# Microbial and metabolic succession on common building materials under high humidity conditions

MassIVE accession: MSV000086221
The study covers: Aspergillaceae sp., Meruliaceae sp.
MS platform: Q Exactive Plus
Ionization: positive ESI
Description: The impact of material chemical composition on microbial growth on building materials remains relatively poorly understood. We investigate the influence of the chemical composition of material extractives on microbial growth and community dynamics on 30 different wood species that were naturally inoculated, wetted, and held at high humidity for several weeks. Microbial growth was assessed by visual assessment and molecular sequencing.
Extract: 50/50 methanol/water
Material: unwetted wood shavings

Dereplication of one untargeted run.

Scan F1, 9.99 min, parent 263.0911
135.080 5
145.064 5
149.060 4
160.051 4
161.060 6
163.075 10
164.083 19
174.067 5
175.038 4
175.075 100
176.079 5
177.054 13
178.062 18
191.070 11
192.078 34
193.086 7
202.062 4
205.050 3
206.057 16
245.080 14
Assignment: Ion C14H15O5+, likely [M+H]+ of C14H14O5; structure open. (p = 0.73).
Assigned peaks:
  245.080: C14H13O4+
  206.057: C11H10O4+•
  193.086: C11H13O3+
  192.078: C11H12O3+•
  191.070: C11H11O3+
  178.062: C10H10O3+•
  177.054: C10H9O3+
  175.075: C11H11O2+
  175.038: C10H7O3+
  164.083: C10H12O2+•
  163.075: C10H11O2+
  161.060: C10H9O2+
  145.064: C10H9O+
  135.080: C9H11O+

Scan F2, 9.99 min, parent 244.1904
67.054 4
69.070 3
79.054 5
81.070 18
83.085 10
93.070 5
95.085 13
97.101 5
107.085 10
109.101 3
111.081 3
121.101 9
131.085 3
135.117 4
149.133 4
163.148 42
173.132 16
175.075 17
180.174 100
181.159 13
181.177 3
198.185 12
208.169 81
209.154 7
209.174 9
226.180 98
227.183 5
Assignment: Ion C13H26NO3+, likely [M+H]+ of C13H25NO3; structure open. Class: Fatty Acyls. (p = 0.97).
Chance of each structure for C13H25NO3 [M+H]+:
  13-amino-13-oxotridecanoic acid, NC(=O)CCCCCCCCCCCC(=O)O (in silico) 0.21
  none of these 0.79
Assigned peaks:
  226.180: C13H24NO2+
  209.154: C13H21O2+
  208.169: C13H22NO+
  198.185: C12H24NO+
  181.159: C12H21O+
  180.174: C12H22N+
  173.132: C13H17+
  163.148: C12H19+
  149.133: C11H17+
  135.117: C10H15+
  121.101: C9H13+
  107.085: C8H11+
  97.101: C7H13+
  95.085: C7H11+
  93.070: C7H9+
  83.085: C6H11+
  81.070: C6H9+
  79.054: C6H7+

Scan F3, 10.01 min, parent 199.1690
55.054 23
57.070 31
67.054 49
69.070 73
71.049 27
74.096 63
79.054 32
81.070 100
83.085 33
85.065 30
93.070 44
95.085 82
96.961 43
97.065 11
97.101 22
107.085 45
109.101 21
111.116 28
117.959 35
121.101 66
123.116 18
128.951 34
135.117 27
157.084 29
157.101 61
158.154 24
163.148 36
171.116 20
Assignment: Ion C12H23O2+, likely [M+H]+ of C12H22O2; structure open. (p = 0.92).
Assigned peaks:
  163.148: C12H19+
  135.117: C10H15+
  123.116: C9H15+
  121.101: C9H13+
  111.116: C8H15+
  109.101: C8H13+
  107.085: C8H11+
  97.101: C7H13+
  97.065: C6H9O+
  95.085: C7H11+
  93.070: C7H9+
  85.065: C5H9O+
  83.085: C6H11+
  81.070: C6H9+
  79.054: C6H7+
  71.049: C4H7O+
  69.070: C5H9+
  67.054: C5H7+
  57.070: C4H9+
  55.054: C4H7+

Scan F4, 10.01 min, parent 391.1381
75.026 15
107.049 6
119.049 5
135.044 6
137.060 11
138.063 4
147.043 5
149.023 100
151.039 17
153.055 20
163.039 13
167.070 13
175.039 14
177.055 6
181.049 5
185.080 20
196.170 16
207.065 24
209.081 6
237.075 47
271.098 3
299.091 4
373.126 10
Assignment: Ion C20H23O8+, likely [M+H]+ of C20H22O8; structure open. (p = 0.91).
Assigned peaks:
  373.126: C20H21O7+
  237.075: C12H13O5+
  209.081: C11H13O4+
  207.065: C11H11O4+
  185.080: C9H13O4+
  181.049: C9H9O4+
  177.055: C10H9O3+
  175.039: C10H7O3+
  167.070: C9H11O3+
  163.039: C9H7O3+
  153.055: C8H9O3+
  151.039: C8H7O3+
  149.023: C8H5O3+
  147.043: C9H7O2+
  137.060: C8H9O2+
  135.044: C8H7O2+
  119.049: C8H7O+
  107.049: C7H7O+

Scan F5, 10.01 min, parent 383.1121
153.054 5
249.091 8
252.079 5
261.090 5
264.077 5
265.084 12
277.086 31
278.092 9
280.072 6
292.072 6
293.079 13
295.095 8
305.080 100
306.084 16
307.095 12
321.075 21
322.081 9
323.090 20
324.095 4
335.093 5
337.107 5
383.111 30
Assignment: Ion formula C21H19O7+; adduct and structure open. (p = 1.00).
Assigned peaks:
  383.111: C21H19O7+ (precursor)
  337.107: C20H17O5+
  323.090: C19H15O5+
  321.075: C19H13O5+
  307.095: C19H15O4+
  305.080: C19H13O4+
  295.095: C18H15O4+
  293.079: C18H13O4+
  277.086: C18H13O3+
  261.090: C18H13O2+
  249.091: C17H13O2+
  153.054: C8H9O3+

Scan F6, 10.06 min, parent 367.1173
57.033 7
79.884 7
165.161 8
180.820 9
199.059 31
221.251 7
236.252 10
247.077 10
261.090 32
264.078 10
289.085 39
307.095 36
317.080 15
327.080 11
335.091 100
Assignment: Ion formula C21H19O6+; adduct and structure open. (p = 1.00).
Assigned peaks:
  335.091: C20H15O5+
  317.080: C20H13O4+
  307.095: C19H15O4+
  289.085: C19H13O3+
  264.078: C17H12O3+•
  261.090: C18H13O2+
  199.059: C9H11O5+
  57.033: C3H5O+

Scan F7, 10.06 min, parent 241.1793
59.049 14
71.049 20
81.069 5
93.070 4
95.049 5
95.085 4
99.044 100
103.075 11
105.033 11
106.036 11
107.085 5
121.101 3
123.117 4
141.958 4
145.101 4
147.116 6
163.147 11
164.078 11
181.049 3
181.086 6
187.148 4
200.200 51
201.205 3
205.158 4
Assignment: Ion C14H25O3+, likely [M+H]+ of C14H24O3; structure open. (p = 0.96).
Assigned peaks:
  163.147: C12H19+
  147.116: C11H15+
  123.117: C9H15+
  107.085: C8H11+
  105.033: C7H5O+
  103.075: C5H11O2+
  99.044: C5H7O2+
  95.085: C7H11+
  95.049: C6H7O+
  81.069: C6H9+
  71.049: C4H7O+
  59.049: C3H7O+

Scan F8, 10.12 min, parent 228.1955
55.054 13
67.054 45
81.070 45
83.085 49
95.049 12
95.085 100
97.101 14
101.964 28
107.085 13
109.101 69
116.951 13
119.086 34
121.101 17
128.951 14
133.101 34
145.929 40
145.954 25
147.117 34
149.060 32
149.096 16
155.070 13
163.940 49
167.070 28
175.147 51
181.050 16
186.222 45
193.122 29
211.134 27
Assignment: Ion formula C13H26NO2+; adduct and structure open. (p = 0.99).
Assigned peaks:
  175.147: C13H19+
  147.117: C11H15+
  133.101: C10H13+
  121.101: C9H13+
  119.086: C9H11+
  109.101: C8H13+
  107.085: C8H11+
  97.101: C7H13+
  95.085: C7H11+
  95.049: C6H7O+
  83.085: C6H11+
  81.070: C6H9+
  67.054: C5H7+
  55.054: C4H7+

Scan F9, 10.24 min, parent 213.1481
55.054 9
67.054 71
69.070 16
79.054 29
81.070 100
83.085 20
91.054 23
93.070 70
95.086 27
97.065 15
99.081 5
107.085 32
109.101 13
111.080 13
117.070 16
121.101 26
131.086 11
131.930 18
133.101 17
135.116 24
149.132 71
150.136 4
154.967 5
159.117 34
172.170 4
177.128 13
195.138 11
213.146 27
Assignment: Ion formula C12H21O3+; adduct and structure open. (p = 1.00).
Assigned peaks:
  213.146: C12H21O3+ (precursor)
  195.138: C12H19O2+
  177.128: C12H17O+
  159.117: C12H15+
  149.132: C11H17+
  135.116: C10H15+
  133.101: C10H13+
  131.086: C10H11+
  121.101: C9H13+
  117.070: C9H9+
  111.080: C7H11O+
  109.101: C8H13+
  107.085: C8H11+
  99.081: C6H11O+
  97.065: C6H9O+
  95.086: C7H11+
  93.070: C7H9+
  91.054: C7H7+
  83.085: C6H11+
  81.070: C6H9+
  79.054: C6H7+
  69.070: C5H9+
  67.054: C5H7+
  55.054: C4H7+

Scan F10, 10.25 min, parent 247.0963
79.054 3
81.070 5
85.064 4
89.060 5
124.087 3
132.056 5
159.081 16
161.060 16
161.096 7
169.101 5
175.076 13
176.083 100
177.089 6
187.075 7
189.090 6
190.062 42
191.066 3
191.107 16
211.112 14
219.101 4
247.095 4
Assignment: Ion formula C14H15O4+; adduct and structure open. (p = 0.99).
Assigned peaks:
  247.095: C14H15O4+ (precursor)
  219.101: C13H15O3+
  191.107: C12H15O2+
  190.062: C11H10O3+•
  189.090: C12H13O2+
  187.075: C12H11O2+
  176.083: C11H12O2+•
  175.076: C11H11O2+
  169.101: C13H13+
  161.096: C11H13O+
  161.060: C10H9O2+
  159.081: C11H11O+
  81.070: C6H9+

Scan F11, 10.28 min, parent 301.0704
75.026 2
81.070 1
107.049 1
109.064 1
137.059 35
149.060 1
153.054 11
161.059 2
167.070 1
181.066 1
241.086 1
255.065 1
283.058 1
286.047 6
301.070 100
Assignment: Ion formula C16H13O6+; adduct and structure open. (p = 1.00).
Assigned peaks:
  301.070: C16H13O6+ (precursor)
  286.047: C15H10O6+•
  161.059: C10H9O2+
  153.054: C8H9O3+
  137.059: C8H9O2+

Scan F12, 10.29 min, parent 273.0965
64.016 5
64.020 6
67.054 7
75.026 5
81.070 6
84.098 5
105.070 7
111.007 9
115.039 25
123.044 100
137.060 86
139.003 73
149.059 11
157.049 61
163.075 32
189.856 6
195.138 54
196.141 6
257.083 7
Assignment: Ion formula C12H17O7+; adduct and structure open. (p = 0.99).
Chance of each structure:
  C=CCOC(=O)CC(O)(CC(=O)OCC=C)C(=O)O as [M+H]+ 0.18
  CCOC(=O)CC(O)(CC(=O)OC(C)=O)C(=O)OCC as [M+H-H2O]+ 0.04
  none of these 0.78
Assigned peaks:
  163.075: C10H11O2+
  157.049: C7H9O4+
  149.059: C9H9O2+
  137.060: C8H9O2+
  123.044: C7H7O2+
  115.039: C5H7O3+
  111.007: C5H3O3+
  105.070: C8H9+
  81.070: C6H9+
  67.054: C5H7+

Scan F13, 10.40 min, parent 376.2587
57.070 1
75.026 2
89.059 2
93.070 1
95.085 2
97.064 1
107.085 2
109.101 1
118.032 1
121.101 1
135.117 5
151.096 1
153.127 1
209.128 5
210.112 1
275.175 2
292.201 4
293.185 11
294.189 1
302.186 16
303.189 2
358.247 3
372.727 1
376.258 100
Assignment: Ion formula C21H34N3O3+; adduct and structure open. (p = 0.93).
Assigned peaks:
  376.258: C21H34N3O3+ (precursor)
  358.247: C21H32N3O2+
  302.186: C17H24N3O2+
  293.185: C16H25N2O3+
  292.201: C16H26N3O2+
  275.175: C16H23N2O2+
  209.128: C11H17N2O2+
  153.127: C10H17O+
  135.117: C10H15+
  121.101: C9H13+
  109.101: C8H13+
  107.085: C8H11+
  95.085: C7H11+
  57.070: C4H9+

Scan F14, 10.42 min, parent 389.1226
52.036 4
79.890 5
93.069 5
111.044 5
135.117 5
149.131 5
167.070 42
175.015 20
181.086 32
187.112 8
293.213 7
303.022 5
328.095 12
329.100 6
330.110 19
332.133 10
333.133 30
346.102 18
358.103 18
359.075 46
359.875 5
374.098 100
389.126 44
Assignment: Ion C20H21O8+, likely [M+H]+ of C20H20O8; structure open. (p = 0.85).
Chance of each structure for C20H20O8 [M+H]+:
  COc1cc(OC)c(-c2cc3cc(OC)c(O)c(OC)c3oc2=O)cc1OC (in silico) 0.08
  COc1ccc(-c2c(O)c3c(OC)c(OC)c(OC)cc3oc2=O)cc1OC 0.04
  COc1ccc(OC)c(-c2oc3c(OC)c(OC)c(OC)cc3c(=O)c2O)c1 0.04
  COc1cc2cc(-c3cc(OC)c(OC)c(OC)c3)c(=O)oc2c(OC)c1O 0.03
  none of these 0.81
Assigned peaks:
  389.126: C20H21O8+ (precursor)
  374.098: C19H18O8+•
  359.075: C18H15O8+
  358.103: C19H18O7+•
  333.133: C18H21O6+
  330.110: C18H18O6+•
  329.100: C18H17O6+
  328.095: C18H16O6+•
  187.112: C13H15O+
  181.086: C10H13O3+
  167.070: C9H11O3+
  135.117: C10H15+
  111.044: C6H7O2+
  93.069: C7H9+

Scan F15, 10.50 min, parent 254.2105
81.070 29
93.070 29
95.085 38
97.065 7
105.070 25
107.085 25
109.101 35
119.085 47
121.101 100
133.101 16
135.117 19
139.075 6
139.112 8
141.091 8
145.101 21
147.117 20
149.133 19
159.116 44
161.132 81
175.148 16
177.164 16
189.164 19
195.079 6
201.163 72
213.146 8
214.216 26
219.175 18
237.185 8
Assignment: Ion formula C15H28NO2+; adduct and structure open. (p = 1.00).
Assigned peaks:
  237.185: C15H25O2+
  219.175: C15H23O+
  201.163: C15H21+
  189.164: C14H21+
  177.164: C13H21+
  175.148: C13H19+
  161.132: C12H17+
  159.116: C12H15+
  149.133: C11H17+
  141.091: C8H13O2+
  139.112: C9H15O+
  139.075: C8H11O2+
  135.117: C10H15+
  133.101: C10H13+
  121.101: C9H13+
  119.085: C9H11+
  109.101: C8H13+
  107.085: C8H11+
  105.070: C8H9+
  97.065: C6H9O+
  95.085: C7H11+
  93.070: C7H9+
  81.070: C6H9+

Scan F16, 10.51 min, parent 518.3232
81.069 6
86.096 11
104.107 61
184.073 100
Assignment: Level 3: LPC 18:3 | C26H48NO7P | [M+H]+. Double-bond position and branching are not determined.
Assigned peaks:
  184.073: C5H15NO4P+
  104.107: C5H14NO+
  86.096: C5H12N+
  81.069: C6H9+

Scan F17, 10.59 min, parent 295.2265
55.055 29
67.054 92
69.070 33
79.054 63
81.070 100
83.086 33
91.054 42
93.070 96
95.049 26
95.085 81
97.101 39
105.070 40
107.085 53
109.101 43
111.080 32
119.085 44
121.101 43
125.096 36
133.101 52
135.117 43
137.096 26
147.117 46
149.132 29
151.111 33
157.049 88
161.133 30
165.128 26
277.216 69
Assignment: Ion C18H31O3+, likely [M+H]+ of C18H30O3; structure open. Class: Fatty Acyls. (p = 0.82).
Assigned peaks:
  277.216: C18H29O2+
  165.128: C11H17O+
  161.133: C12H17+
  151.111: C10H15O+
  149.132: C11H17+
  147.117: C11H15+
  137.096: C9H13O+
  135.117: C10H15+
  133.101: C10H13+
  125.096: C8H13O+
  121.101: C9H13+
  119.085: C9H11+
  111.080: C7H11O+
  109.101: C8H13+
  107.085: C8H11+
  105.070: C8H9+
  97.101: C7H13+
  95.085: C7H11+
  95.049: C6H7O+
  93.070: C7H9+
  91.054: C7H7+
  83.086: C6H11+
  81.070: C6H9+
  79.054: C6H7+
  69.070: C5H9+
  67.054: C5H7+
  55.055: C4H7+

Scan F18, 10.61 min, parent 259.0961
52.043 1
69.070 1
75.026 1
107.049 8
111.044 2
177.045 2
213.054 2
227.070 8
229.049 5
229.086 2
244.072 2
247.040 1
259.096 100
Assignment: Ion formula C15H15O4+; adduct and structure open. (p = 0.93).
Assigned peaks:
  259.096: C15H15O4+ (precursor)
  244.072: C14H12O4+•
  229.086: C14H13O3+
  229.049: C13H9O4+
  227.070: C14H11O3+
  213.054: C13H9O3+
  111.044: C6H7O2+
  107.049: C7H7O+
  69.070: C5H9+

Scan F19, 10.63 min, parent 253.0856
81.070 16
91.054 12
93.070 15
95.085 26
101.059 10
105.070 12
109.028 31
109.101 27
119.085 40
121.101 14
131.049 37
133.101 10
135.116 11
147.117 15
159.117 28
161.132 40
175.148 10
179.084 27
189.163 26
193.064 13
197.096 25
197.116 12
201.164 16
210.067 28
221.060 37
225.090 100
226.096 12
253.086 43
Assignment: Ion formula C16H13O3+; adduct and structure open. (p = 1.00).
Assigned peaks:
  253.086: C16H13O3+ (precursor)
  225.090: C15H13O2+
  221.060: C15H9O2+
  210.067: C14H10O2+•
  197.096: C14H13O+
  193.064: C14H9O+
  179.084: C14H11+
  131.049: C9H7O+
  109.028: C6H5O2+
  105.070: C8H9+
  91.054: C7H7+

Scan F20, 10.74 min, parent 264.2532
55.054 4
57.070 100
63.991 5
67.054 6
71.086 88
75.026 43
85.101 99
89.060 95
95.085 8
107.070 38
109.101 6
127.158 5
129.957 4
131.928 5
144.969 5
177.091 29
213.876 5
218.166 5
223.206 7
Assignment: Ion C14H34NO3+, likely [M+NH4]+ of C14H30O3; structure open. Class: Organooxygen compounds. (p = 0.93).
Chance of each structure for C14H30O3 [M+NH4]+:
  2-(2-decoxyethoxy)ethanol, CCCCCCCCCCOCCOCCO 0.13
  2-[2-(7-methylnonoxy)ethoxy]ethanol, CCC(C)CCCCCCOCCOCCO 0.10
  2-[2-(8-methylnonoxy)ethoxy]ethanol, CC(C)CCCCCCCOCCOCCO 0.05
  2-[2-(3-methylnonoxy)ethoxy]ethanol, CCCCCCC(C)CCOCCOCCO 0.03
  CC(C)CCCC(C)CCOCCOCCO (in silico) 0.03
  none of these 0.66
Assigned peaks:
  109.101: C8H13+
  107.070: C4H11O3+
  95.085: C7H11+
  85.101: C6H13+
  71.086: C5H11+
  67.054: C5H7+
  57.070: C4H9+
  55.054: C4H7+

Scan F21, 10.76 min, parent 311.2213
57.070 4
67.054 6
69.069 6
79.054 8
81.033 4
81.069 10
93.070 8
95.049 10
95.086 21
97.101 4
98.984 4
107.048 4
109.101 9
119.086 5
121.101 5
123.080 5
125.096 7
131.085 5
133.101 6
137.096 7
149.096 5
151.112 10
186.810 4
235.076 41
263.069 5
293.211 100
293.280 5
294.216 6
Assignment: Ion C18H31O4+, likely [M+H]+ of C18H30O4; structure open. (p = 0.92).
Assigned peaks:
  293.211: C18H29O3+
  151.112: C10H15O+
  149.096: C10H13O+
  137.096: C9H13O+
  133.101: C10H13+
  131.085: C10H11+
  125.096: C8H13O+
  123.080: C8H11O+
  121.101: C9H13+
  119.086: C9H11+
  109.101: C8H13+
  107.048: C7H7O+
  95.086: C7H11+
  95.049: C6H7O+
  93.070: C7H9+
  81.069: C6H9+
  79.054: C6H7+
  69.069: C5H9+
  67.054: C5H7+
  57.070: C4H9+

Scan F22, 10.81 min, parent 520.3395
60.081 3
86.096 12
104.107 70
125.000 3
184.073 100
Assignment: lysophosphatidylcholine; LPC 18:2; C26H50NO7P; [M+H]+.
Assigned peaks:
  184.073: C5H15NO4P+
  104.107: C5H14NO+
  86.096: C5H12N+
